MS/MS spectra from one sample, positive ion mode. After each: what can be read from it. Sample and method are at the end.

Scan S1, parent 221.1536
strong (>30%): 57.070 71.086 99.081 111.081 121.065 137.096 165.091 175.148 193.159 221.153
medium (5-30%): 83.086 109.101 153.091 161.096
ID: Composition C14H21O2+; not identified further. Estimated probability 0.98. It comes off at 1160 s.
Peaks:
- 57.070 C4H9+
- 71.086 C5H11+
- 83.086 C6H11+
- 99.081 C6H11O+
- 109.101 C8H13+
- 111.081 C7H11O+
- 121.065 C8H9O+
- 137.096 C9H13O+ loss of C5H8O
- 153.091 C9H13O2+ loss of C5H8
- 161.096 C11H13O+ loss of C3H8O
- 165.091 C10H13O2+ loss of C4H8
- 175.148 C13H19+ loss of CH2O2
- 193.159 C13H21O+ loss of CO
- 221.153 precursor

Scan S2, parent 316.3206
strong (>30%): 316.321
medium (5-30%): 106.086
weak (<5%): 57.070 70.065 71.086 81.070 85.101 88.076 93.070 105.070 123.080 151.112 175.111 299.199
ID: Composition C19H42NO2+; not identified further. Estimated probability 1.00. It comes off at 1161 s.
Peaks:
- 57.070 C4H9+
- 71.086 C5H11+
- 81.070 C6H9+
- 85.101 C6H13+
- 93.070 C7H9+
- 316.321 precursor

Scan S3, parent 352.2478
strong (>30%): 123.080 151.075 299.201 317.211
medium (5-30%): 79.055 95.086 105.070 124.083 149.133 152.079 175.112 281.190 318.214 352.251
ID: C20H34NO4+; most likely C20H30O4 as [M+NH4]+. No structure assigned. Estimated probability 0.91. It comes off at 1164 s.
Peaks:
- 79.055 C6H7+
- 95.086 C7H11+
- 105.070 C8H9+
- 123.080 C8H11O+
- 149.133 C11H17+
- 151.075 C9H11O2+
- 175.112 C12H15O+
- 281.190 C20H25O+ loss of H9NO3
- 299.201 C20H27O2+ loss of 2 H2O + NH3
- 317.211 C20H29O3+ loss of H2O + NH3
- 352.251 precursor

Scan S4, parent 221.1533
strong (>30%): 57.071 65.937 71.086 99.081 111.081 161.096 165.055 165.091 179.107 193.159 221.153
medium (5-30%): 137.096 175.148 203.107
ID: Composition C14H21O2+; not identified further. Estimated probability 0.98. It comes off at 1166 s.
Peaks:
- 57.071 C4H9+
- 71.086 C5H11+
- 99.081 C6H11O+
- 111.081 C7H11O+
- 137.096 C9H13O+ loss of C5H8O
- 161.096 C11H13O+ loss of C3H8O
- 165.091 C10H13O2+ loss of C4H8
- 175.148 C13H19+ loss of CH2O2
- 179.107 C11H15O2+ loss of C3H6
- 193.159 C13H21O+ loss of CO
- 221.153 precursor

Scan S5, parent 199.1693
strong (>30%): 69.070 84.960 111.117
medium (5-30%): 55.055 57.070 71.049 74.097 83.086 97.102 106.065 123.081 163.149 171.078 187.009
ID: Composition C12H23O2+; not identified further. Estimated probability 1.00. It comes off at 1167 s.
Ranked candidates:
- 16% CC(C)C(=O)OCC(C)(C)C(O)C(C)C as [M+H-H2O]+
- 7% (1-hydroxy-2,2,4-trimethylpentan-3-yl) 2-methylpropanoate, CC(C)C(=O)OC(C(C)C)C(C)(C)CO as [M+H-H2O]+
- 4% [(Z)-oct-5-enyl] 2-methylpropanoate, CCC=CCCCCOC(=O)C(C)C as [M+H]+
- 73% something else
Peaks:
- 55.055 C4H7+
- 57.070 C4H9+
- 69.070 C5H9+
- 71.049 C4H7O+
- 83.086 C6H11+
- 97.102 C7H13+
- 111.117 C8H15+ loss of C4H8O2
- 163.149 C12H19+ loss of 2 H2O

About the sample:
Source: Pavona decussata
MS platform: ThermoTM Q-ExactiveTM mass spectrometer
Preparation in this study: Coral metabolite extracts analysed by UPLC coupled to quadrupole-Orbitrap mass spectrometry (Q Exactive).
Sample metadata: material: coral
Data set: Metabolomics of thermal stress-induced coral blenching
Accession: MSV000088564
